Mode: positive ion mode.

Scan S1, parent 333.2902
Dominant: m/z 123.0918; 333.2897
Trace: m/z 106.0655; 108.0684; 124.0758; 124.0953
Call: Likely formula C21H36N2O ([M+H]+, ion C21H37N2O+). Class: Benzene and substituted derivatives. RT 7.2 min.
Annotated peaks: 106.0655: C7H8N+ | 123.0918: C7H11N2+ | 124.0758: C7H10NO+ | 333.2897: C21H37N2O+ (precursor)
Chance of each structure for C21H36N2O [M+H]+: N-(3-amino-4-methylphenyl)tetradecanamide, CCCCCCCCCCCCCC(=O)Nc1ccc(C)c(N)c1, p=15% | CCCCCCCCCCCCCC(=O)Nc1cc(N)ccc1C (in silico), p=3% | not listed, p=82%

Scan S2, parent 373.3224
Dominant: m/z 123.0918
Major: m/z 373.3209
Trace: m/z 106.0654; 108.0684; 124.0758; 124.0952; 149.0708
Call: Likely formula C24H40N2O ([M+H]+, ion C24H41N2O+). Class: Benzene and substituted derivatives. RT 7.5 min.
Annotated peaks: 106.0654: C7H8N+ | 123.0918: C7H11N2+ | 124.0758: C7H10NO+ | 149.0708: C8H9N2O+ | 373.3209: C24H41N2O+ (precursor)

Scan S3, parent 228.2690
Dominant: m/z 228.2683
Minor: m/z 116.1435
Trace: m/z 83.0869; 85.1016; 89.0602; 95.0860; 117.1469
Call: Composition C15H34N+; not identified further. Class: Organonitrogen compounds. RT 7.4 min.
Annotated peaks: 83.0869: C6H11+ | 85.1016: C6H13+ | 116.1435: C7H18N+ | 228.2683: C15H34N+ (precursor)

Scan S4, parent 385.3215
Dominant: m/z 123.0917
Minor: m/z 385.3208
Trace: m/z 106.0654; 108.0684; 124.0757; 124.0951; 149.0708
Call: Likely formula C25H40N2O ([M+H]+, ion C25H41N2O+). RT 7.4 min.
Annotated peaks: 106.0654: C7H8N+ | 123.0917: C7H11N2+ | 124.0757: C7H10NO+ | 149.0708: C8H9N2O+ | 385.3208: C25H41N2O+ (precursor)

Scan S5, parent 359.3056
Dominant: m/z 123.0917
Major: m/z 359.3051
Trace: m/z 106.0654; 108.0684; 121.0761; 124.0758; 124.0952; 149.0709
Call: Likely formula C23H38N2O ([M+H]+, ion C23H39N2O+). Class: Benzene and substituted derivatives. RT 7.5 min.
Annotated peaks: 106.0654: C7H8N+ | 121.0761: C7H9N2+ | 123.0917: C7H11N2+ | 124.0758: C7H10NO+ | 149.0709: C8H9N2O+ | 359.3051: C23H39N2O+ (precursor)

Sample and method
Source: Homo sapiens
Acquired on: Q Exactive
Preparation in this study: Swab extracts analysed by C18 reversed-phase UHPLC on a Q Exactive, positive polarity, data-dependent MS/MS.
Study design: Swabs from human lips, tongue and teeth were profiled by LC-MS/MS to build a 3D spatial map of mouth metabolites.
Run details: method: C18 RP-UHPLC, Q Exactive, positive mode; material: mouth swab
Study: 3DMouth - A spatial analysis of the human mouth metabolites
